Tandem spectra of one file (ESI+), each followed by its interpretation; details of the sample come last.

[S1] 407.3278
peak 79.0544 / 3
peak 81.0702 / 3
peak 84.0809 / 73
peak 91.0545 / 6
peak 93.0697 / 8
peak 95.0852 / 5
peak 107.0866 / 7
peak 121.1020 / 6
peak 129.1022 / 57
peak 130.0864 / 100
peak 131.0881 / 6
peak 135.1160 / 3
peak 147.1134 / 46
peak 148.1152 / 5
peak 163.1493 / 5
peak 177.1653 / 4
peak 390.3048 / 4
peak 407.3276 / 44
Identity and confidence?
Ion C24H43N2O3+, likely [M+H]+ of C24H42N2O3; structure open. Confidence 0.95. It comes off at 365 s.
Peak formulas, by exact mass: 84.0809 C5H10N+; 91.0545 C7H7+; 93.0697 C7H9+; 95.0852 C7H11+; 129.1022 C6H13N2O+; 130.0864 C6H12NO2+; 147.1134 C6H15N2O2+; 407.3276 C24H43N2O3+ (precursor)

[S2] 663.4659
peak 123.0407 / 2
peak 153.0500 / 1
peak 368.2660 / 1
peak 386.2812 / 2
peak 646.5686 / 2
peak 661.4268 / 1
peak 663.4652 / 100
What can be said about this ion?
Unassigned. It comes off at 487 s.

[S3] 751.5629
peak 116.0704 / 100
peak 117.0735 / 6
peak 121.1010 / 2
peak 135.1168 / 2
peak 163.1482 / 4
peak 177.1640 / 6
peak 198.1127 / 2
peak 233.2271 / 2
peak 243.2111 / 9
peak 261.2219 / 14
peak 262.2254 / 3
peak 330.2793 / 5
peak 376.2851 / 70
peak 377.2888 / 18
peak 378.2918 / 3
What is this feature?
Composition C46H75N2O6+; not identified further. Class: Carboxylic acids and derivatives. Confidence 0.98. It comes off at 478 s.
Peak formulas, by exact mass: 116.0704 C5H10NO2+; 177.1640 C13H21+; 243.2111 C18H27+; 261.2219 C18H29O+; 330.2793 C22H36NO+; 376.2851 C23H38NO3+

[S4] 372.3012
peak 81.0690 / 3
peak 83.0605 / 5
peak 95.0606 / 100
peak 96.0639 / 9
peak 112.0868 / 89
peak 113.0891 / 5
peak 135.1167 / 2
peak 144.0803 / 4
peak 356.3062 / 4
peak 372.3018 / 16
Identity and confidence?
Composition C23H38N3O+; not identified further. Class: Fatty Acyls. Confidence 1.00. It comes off at 387 s.
Peak formulas, by exact mass: 83.0605 C4H7N2+; 95.0606 C5H7N2+; 112.0868 C5H10N3+; 144.0803 C10H10N+; 372.3018 C23H38N3O+ (precursor)

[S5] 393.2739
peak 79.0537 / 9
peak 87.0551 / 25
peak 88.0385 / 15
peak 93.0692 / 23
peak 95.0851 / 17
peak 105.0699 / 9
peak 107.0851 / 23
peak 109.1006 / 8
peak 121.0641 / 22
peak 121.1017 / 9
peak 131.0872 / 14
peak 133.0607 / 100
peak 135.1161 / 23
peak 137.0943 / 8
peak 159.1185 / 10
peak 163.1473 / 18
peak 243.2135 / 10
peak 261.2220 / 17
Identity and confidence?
Ion C22H37N2O4+, likely [M+H]+ of C22H36N2O4; structure open. Class: Carboxylic acids and derivatives. Confidence 0.95. It comes off at 418 s.
Peak formulas, by exact mass: 79.0537 C6H7+; 87.0551 C3H7N2O+; 88.0385 C3H6NO2+; 93.0692 C7H9+; 95.0851 C7H11+; 105.0699 C8H9+; 107.0851 C8H11+; 109.1006 C8H13+; 121.0641 C8H9O+; 121.1017 C9H13+; 133.0607 C4H9N2O3+; 135.1161 C10H15+; 163.1473 C12H19+

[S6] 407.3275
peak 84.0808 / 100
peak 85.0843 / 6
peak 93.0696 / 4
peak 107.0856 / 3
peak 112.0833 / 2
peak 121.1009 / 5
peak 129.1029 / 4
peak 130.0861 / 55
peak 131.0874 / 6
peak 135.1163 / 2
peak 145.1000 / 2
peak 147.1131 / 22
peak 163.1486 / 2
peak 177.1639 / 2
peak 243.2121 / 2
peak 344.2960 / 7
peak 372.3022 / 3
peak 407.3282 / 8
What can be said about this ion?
Composition C24H43N2O3+; not identified further. Confidence 1.00. It comes off at 381 s.
Peak formulas, by exact mass: 84.0808 C5H10N+; 93.0696 C7H9+; 121.1009 C9H13+; 129.1029 C6H13N2O+; 130.0861 C6H12NO2+; 147.1131 C6H15N2O2+; 407.3282 C24H43N2O3+ (precursor)

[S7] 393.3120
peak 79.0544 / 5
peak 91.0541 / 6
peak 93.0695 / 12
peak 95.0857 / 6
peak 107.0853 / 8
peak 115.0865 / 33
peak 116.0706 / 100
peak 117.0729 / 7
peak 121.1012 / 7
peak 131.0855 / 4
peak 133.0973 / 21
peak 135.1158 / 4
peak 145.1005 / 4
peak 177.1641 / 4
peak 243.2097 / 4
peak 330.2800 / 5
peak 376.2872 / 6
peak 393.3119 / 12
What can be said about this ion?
Lipid FA 18:3 amide of ornithine (C23H40N2O3, [M+H]+), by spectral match. (N-acyl amide). It comes off at 376 s.
Peak formulas, by exact mass: 79.0544 C6H7+; 91.0541 C7H7+; 93.0695 C7H9+; 95.0857 C7H11+; 107.0853 C8H11+; 115.0865 C5H11N2O+; 116.0706 C5H10NO2+; 121.1012 C9H13+; 131.0855 C10H11+; 133.0973 C5H13N2O2+; 135.1158 C10H15+; 145.1005 C11H13+; 177.1641 C13H21+; 243.2097 C18H27+; 393.3119 C23H41N2O3+ (precursor)

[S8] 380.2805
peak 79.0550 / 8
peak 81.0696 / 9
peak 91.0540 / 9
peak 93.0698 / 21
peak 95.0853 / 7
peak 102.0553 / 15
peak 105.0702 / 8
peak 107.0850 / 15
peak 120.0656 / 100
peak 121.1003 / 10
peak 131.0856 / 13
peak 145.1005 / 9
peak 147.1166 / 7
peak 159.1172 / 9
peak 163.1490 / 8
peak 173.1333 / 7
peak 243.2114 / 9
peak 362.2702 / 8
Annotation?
[M+H]+ of FA 18:3 amide of threonine, C22H37NO4; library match, given at the level the spectrum supports. (N-acyl amide). It comes off at 432 s.
Peak formulas, by exact mass: 79.0550 C6H7+; 81.0696 C6H9+; 91.0540 C7H7+; 93.0698 C7H9+; 95.0853 C7H11+; 102.0553 C4H8NO2+; 105.0702 C8H9+; 107.0850 C8H11+; 120.0656 C4H10NO3+; 121.1003 C9H13+; 131.0856 C10H11+; 145.1005 C11H13+; 147.1166 C11H15+; 159.1172 C12H15+

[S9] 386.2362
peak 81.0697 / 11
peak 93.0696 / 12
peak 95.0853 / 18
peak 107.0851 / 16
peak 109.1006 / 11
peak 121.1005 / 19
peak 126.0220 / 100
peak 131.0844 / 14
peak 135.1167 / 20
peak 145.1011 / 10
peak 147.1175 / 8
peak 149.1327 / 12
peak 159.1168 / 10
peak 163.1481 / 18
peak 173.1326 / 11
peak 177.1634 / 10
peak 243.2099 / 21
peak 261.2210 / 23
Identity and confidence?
Composition C20H36NO4S+; not identified further. Class: Fatty Acyls. Confidence 1.00. It comes off at 422 s.
Peak formulas, by exact mass: 81.0697 C6H9+; 93.0696 C7H9+; 95.0853 C7H11+; 107.0851 C8H11+; 109.1006 C8H13+; 121.1005 C9H13+; 126.0220 C2H8NO3S+; 131.0844 C10H11+; 135.1167 C10H15+; 145.1011 C11H13+; 147.1175 C11H15+; 149.1327 C11H17+; 159.1168 C12H15+; 163.1481 C12H19+; 173.1326 C13H17+; 177.1634 C13H21+; 243.2099 C18H27+; 261.2210 C18H29O+

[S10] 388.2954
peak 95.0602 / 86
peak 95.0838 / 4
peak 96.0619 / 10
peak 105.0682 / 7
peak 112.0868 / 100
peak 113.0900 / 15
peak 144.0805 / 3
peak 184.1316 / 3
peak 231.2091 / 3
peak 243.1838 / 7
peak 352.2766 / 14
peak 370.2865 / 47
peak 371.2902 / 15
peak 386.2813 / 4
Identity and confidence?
Composition C23H38N3O2+; not identified further. Class: Fatty Acyls. Confidence 0.99. It comes off at 323 s.
Peak formulas, by exact mass: 95.0602 C5H7N2+; 112.0868 C5H10N3+

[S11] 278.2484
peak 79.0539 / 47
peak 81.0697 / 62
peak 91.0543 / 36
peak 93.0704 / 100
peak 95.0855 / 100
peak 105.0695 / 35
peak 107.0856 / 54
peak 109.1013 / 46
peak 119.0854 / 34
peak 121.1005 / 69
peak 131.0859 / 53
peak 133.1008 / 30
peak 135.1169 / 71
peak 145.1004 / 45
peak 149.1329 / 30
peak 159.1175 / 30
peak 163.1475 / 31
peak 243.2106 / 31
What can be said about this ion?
Composition C18H32NO+; not identified further. Confidence 0.99. It comes off at 465 s.
Peak formulas, by exact mass: 79.0539 C6H7+; 81.0697 C6H9+; 91.0543 C7H7+; 93.0704 C7H9+; 95.0855 C7H11+; 105.0695 C8H9+; 107.0856 C8H11+; 109.1013 C8H13+; 119.0854 C9H11+; 121.1005 C9H13+; 131.0859 C10H11+; 133.1008 C10H13+; 135.1169 C10H15+; 145.1004 C11H13+; 149.1329 C11H17+; 163.1475 C12H19+; 243.2106 C18H27+ (loss of H2O + NH3)

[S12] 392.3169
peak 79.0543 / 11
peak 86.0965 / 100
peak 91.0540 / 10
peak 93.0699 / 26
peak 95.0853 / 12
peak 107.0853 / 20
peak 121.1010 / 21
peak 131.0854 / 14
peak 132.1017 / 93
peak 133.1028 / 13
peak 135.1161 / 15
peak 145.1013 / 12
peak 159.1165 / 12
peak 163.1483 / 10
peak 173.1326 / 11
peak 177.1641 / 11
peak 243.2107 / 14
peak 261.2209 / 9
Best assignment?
Ion C24H42NO3+, likely [M+H]+ of C24H41NO3; structure open. Class: Carboxylic acids and derivatives. Confidence 0.97. It comes off at 495 s.
Peak formulas, by exact mass: 79.0543 C6H7+; 86.0965 C5H12N+; 91.0540 C7H7+; 93.0699 C7H9+; 95.0853 C7H11+; 107.0853 C8H11+; 121.1010 C9H13+; 131.0854 C10H11+; 132.1017 C6H14NO2+; 135.1161 C10H15+; 145.1013 C11H13+; 159.1165 C12H15+; 163.1483 C12H19+; 173.1326 C13H17+; 177.1641 C13H21+; 243.2107 C18H27+; 261.2209 C18H29O+

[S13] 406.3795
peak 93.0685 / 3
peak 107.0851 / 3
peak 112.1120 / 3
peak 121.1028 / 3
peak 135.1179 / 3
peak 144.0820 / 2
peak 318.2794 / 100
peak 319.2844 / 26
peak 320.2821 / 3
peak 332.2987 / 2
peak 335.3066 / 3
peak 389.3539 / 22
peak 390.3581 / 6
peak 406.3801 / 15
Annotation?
Ion C25H48N3O+, likely [M+H]+ of C25H47N3O; structure open. Confidence 0.98. It comes off at 328 s.
Peak formulas, by exact mass: 318.2794 C21H36NO+ (loss of C4H12N2); 406.3801 C25H48N3O+ (precursor)

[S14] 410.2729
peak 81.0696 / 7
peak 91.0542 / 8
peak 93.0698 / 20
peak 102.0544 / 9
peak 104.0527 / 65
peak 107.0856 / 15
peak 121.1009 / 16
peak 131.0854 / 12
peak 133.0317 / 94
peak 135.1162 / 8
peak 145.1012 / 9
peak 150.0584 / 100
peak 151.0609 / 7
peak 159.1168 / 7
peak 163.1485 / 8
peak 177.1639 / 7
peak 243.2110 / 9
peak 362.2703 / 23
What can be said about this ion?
Ion C23H40NO3S+, likely [M+H]+ of C23H39NO3S; structure open. Class: Carboxylic acids and derivatives. Confidence 0.99. It comes off at 479 s.
Peak formulas, by exact mass: 81.0696 C6H9+; 91.0542 C7H7+; 93.0698 C7H9+; 102.0544 C4H8NO2+; 104.0527 C4H10NS+; 107.0856 C8H11+; 121.1009 C9H13+; 131.0854 C10H11+; 133.0317 C5H9O2S+; 135.1162 C10H15+; 145.1012 C11H13+; 150.0584 C5H12NO2S+; 159.1168 C12H15+; 163.1485 C12H19+; 177.1639 C13H21+; 243.2110 C18H27+

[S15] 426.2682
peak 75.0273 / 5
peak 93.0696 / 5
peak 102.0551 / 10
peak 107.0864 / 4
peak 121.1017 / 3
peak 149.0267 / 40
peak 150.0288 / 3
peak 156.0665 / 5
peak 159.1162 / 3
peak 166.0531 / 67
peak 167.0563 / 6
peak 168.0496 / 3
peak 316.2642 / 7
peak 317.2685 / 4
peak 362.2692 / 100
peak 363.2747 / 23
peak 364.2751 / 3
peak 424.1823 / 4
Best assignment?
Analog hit: FA 18:3 amide of methionine | [M+H]+ | delta +15.9949 | +O. So [M+H]+ of C23H39NO4S. Treat the relationship as a lead only. It comes off at 421 s.
Peak formulas, by exact mass: 93.0696 C7H9+; 102.0551 C4H8NO2+; 121.1017 C9H13+; 149.0267 C5H9O3S+; 159.1162 C12H15+; 166.0531 C5H12NO3S+; 316.2642 C21H34NO+; 362.2692 C22H36NO3+ (loss of CH4OS)

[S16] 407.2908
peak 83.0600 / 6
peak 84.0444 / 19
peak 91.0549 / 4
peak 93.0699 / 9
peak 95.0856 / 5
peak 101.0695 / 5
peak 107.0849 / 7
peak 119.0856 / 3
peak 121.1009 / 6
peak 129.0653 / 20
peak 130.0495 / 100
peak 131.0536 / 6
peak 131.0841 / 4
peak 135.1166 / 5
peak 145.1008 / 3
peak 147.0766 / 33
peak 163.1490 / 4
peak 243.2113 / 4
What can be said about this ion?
FA 18:3 amide of glutamine, C23H38N2O4, [M+H]+ (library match). Compound class: N-acyl amide. It comes off at 416 s.
Peak formulas, by exact mass: 83.0600 C4H7N2+; 84.0444 C4H6NO+; 91.0549 C7H7+; 93.0699 C7H9+; 95.0856 C7H11+; 107.0849 C8H11+; 119.0856 C9H11+; 121.1009 C9H13+; 129.0653 C5H9N2O2+; 130.0495 C5H8NO3+; 135.1166 C10H15+; 145.1008 C11H13+; 147.0766 C5H11N2O3+; 243.2113 C18H27+

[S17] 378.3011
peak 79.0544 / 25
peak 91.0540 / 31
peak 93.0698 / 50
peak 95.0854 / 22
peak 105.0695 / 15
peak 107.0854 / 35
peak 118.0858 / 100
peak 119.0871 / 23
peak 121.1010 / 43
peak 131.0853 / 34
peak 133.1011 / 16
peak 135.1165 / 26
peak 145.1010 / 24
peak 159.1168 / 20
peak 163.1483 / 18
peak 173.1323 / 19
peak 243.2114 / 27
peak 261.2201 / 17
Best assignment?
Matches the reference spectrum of FA 18:3 amide of valine: C23H39NO3, ion [M+H]+. Belongs to N-acyl amide. It comes off at 483 s.
Peak formulas, by exact mass: 79.0544 C6H7+; 91.0540 C7H7+; 93.0698 C7H9+; 95.0854 C7H11+; 105.0695 C8H9+; 107.0854 C8H11+; 118.0858 C5H12NO2+; 121.1010 C9H13+; 131.0853 C10H11+; 133.1011 C10H13+; 135.1165 C10H15+; 145.1010 C11H13+; 159.1168 C12H15+; 163.1483 C12H19+; 173.1323 C13H17+; 261.2201 C18H29O+

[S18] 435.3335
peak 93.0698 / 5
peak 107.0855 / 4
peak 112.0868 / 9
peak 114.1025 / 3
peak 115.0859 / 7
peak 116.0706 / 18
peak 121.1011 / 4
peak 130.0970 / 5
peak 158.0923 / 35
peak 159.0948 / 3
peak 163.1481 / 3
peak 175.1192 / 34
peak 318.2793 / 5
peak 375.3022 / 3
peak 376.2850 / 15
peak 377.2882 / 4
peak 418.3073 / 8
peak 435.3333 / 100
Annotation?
Ion C24H43N4O3+, likely [M+H]+ of C24H42N4O3; structure open. Class: Carboxylic acids and derivatives. Confidence 0.97. It comes off at 370 s.
Peak formulas, by exact mass: 93.0698 C7H9+; 107.0855 C8H11+; 112.0868 C5H10N3+; 114.1025 C5H12N3+; 115.0859 C5H11N2O+; 116.0706 C5H10NO2+; 121.1011 C9H13+; 130.0970 C5H12N3O+; 158.0923 C6H12N3O2+; 163.1481 C12H19+; 175.1192 C6H15N4O2+; 318.2793 C21H36NO+; 376.2850 C23H38NO3+ (loss of CH5N3); 418.3073 C24H40N3O3+ (loss of NH3); 435.3333 C24H43N4O3+ (precursor)

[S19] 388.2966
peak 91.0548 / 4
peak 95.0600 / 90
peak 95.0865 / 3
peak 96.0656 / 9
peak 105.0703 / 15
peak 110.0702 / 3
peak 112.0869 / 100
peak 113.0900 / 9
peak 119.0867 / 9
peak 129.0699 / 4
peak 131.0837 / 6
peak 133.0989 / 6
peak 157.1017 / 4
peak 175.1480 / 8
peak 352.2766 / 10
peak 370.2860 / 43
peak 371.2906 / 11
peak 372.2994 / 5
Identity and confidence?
Composition C23H38N3O2+; not identified further. Class: Fatty Acyls. Confidence 0.99. It comes off at 338 s.
Peak formulas, by exact mass: 91.0548 C7H7+; 95.0600 C5H7N2+; 105.0703 C8H9+; 112.0869 C5H10N3+; 175.1480 C13H19+; 370.2860 C23H36N3O+ (loss of H2O)

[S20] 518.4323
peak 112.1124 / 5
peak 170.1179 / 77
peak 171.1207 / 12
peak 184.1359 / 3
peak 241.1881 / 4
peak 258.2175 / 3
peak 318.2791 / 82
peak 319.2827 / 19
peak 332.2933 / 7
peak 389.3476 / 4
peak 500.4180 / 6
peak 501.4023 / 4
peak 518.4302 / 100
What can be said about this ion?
Ion C31H56N3O3+; neutral C31H55N3O3, RDBE 6; structure open. It comes off at 381 s.
Peak formulas, by exact mass: 112.1124 C7H14N+; 170.1179 C9H16NO2+; 318.2791 C21H36NO+; 332.2933 C22H38NO+; 518.4302 C31H56N3O3+ (precursor)

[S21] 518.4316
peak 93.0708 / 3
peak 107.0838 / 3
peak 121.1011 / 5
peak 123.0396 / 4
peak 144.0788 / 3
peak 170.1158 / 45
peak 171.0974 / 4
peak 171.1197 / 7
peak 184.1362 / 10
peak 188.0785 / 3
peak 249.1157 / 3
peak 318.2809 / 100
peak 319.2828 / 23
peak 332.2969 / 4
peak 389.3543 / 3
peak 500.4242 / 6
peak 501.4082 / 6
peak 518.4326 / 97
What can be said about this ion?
Unknown. It comes off at 380 s.

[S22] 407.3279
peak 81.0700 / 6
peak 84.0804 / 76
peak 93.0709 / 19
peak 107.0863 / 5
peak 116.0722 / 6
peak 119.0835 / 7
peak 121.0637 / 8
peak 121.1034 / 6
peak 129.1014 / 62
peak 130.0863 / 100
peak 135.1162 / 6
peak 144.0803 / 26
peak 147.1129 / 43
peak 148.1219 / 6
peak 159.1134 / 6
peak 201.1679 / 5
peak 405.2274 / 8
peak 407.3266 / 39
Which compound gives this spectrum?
Ion C24H43N2O3+, likely [M+H]+ of C24H42N2O3; structure open. Confidence 0.95. It comes off at 367 s.
Peak formulas, by exact mass: 81.0700 C6H9+; 84.0804 C5H10N+; 107.0863 C8H11+; 121.0637 C8H9O+; 129.1014 C6H13N2O+; 130.0863 C6H12NO2+; 135.1162 C10H15+; 144.0803 C10H10N+; 147.1129 C6H15N2O2+; 159.1134 C7H15N2O2+; 407.3266 C24H43N2O3+ (precursor)

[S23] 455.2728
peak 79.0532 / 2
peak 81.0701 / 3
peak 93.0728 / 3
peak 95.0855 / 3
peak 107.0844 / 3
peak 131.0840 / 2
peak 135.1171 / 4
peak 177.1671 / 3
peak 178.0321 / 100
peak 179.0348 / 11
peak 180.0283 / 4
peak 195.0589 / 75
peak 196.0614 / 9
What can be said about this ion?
Unknown. It comes off at 487 s.

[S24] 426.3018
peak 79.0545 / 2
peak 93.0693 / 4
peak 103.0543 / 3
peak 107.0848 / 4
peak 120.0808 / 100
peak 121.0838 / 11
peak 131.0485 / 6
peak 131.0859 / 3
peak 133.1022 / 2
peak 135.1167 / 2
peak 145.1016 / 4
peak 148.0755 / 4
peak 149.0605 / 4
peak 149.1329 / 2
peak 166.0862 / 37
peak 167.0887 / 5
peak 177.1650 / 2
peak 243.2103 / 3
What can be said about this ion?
Ion C27H40NO3+, likely [M+H]+ of C27H39NO3; structure open. Class: Carboxylic acids and derivatives. Confidence 0.97. It comes off at 493 s.
Peak formulas, by exact mass: 93.0693 C7H9+; 107.0848 C8H11+; 120.0808 C8H10N+; 131.0485 C9H7O+; 148.0755 C9H10NO+; 166.0862 C9H12NO2+

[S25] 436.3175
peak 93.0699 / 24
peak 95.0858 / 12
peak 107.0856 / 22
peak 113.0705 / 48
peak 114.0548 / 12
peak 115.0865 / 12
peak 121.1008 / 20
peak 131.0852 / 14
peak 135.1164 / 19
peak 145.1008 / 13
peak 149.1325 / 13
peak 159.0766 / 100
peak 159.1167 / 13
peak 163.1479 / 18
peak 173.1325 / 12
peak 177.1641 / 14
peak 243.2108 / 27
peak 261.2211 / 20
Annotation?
Ion C24H42N3O4+, likely [M+H]+ of C24H41N3O4; structure open. Class: Carboxylic acids and derivatives. Confidence 0.91. It comes off at 413 s.
Peak formulas, by exact mass: 93.0699 C7H9+; 95.0858 C7H11+; 107.0856 C8H11+; 113.0705 C5H9N2O+; 114.0548 C5H8NO2+; 115.0865 C5H11N2O+; 121.1008 C9H13+; 131.0852 C10H11+; 135.1164 C10H15+; 145.1008 C11H13+; 149.1325 C11H17+; 159.0766 C6H11N2O3+; 159.1167 C12H15+; 163.1479 C12H19+; 173.1325 C13H17+; 177.1641 C13H21+; 243.2108 C18H27+; 261.2211 C18H29O+

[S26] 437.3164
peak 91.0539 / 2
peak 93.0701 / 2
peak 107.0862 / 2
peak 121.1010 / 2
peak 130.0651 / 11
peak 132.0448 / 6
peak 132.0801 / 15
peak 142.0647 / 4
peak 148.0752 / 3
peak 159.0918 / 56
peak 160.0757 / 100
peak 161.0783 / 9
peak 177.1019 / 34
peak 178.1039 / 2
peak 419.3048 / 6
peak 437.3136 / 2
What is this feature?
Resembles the [M+H]+ spectrum of FA 18:3 amide of tryptophan (m/z 465.3112); the precursor differs by -CO. That gives C28H40N2O2 ([M+H]+). The scaffold is a hypothesis. It comes off at 499 s.
Peak formulas, by exact mass: 91.0539 C7H7+; 93.0701 C7H9+; 107.0862 C8H11+; 121.1010 C9H13+; 130.0651 C9H8N+; 132.0801 C9H10N+; 142.0647 C10H8N+; 159.0918 C10H11N2+; 160.0757 C10H10NO+; 177.1019 C10H13N2O+; 419.3048 C28H39N2O+ (loss of H2O); 437.3136 C28H41N2O2+ (precursor)

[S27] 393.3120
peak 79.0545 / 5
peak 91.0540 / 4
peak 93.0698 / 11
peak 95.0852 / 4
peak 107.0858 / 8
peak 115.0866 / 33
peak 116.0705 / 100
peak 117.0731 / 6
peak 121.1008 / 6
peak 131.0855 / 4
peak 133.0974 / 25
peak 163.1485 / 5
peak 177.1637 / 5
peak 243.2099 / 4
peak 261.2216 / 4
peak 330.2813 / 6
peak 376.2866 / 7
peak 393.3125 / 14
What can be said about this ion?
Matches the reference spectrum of FA 18:3 amide of ornithine: C23H40N2O3, ion [M+H]+. Belongs to N-acyl amide. It comes off at 375 s.
Peak formulas, by exact mass: 79.0545 C6H7+; 91.0540 C7H7+; 93.0698 C7H9+; 95.0852 C7H11+; 107.0858 C8H11+; 115.0866 C5H11N2O+; 116.0705 C5H10NO2+; 121.1008 C9H13+; 131.0855 C10H11+; 133.0974 C5H13N2O2+; 163.1485 C12H19+; 177.1637 C13H21+; 243.2099 C18H27+; 261.2216 C18H29O+; 393.3125 C23H41N2O3+ (precursor)

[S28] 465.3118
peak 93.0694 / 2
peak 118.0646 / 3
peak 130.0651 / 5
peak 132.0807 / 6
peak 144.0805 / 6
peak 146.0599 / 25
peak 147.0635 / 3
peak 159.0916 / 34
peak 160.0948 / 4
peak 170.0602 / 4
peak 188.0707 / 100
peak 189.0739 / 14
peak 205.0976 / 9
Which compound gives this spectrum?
C29H40N2O3, seen as [M+H]+: FA 18:3 amide of tryptophan. The chain is known only by its carbons and double bonds. Belongs to N-acyl amide. It comes off at 483 s.
Peak formulas, by exact mass: 93.0694 C7H9+; 118.0646 C8H8N+; 130.0651 C9H8N+; 132.0807 C9H10N+; 144.0805 C10H10N+; 146.0599 C9H8NO+; 159.0916 C10H11N2+; 170.0602 C11H8NO+; 188.0707 C11H10NO2+; 205.0976 C11H13N2O2+

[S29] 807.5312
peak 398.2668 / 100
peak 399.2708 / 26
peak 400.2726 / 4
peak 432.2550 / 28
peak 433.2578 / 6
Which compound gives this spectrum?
No annotation. It comes off at 479 s.

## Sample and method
Mass spectrometer: maXis
Sample metadata: method: LC-MS/MS positive mode, maXis Q-ToF; material: synthetic N-acyl amide mixture from C18:3 fatty acid; run type: standard
Title: Synthetic mixtures of acyl amides
Keywords: acyl amides, lipid
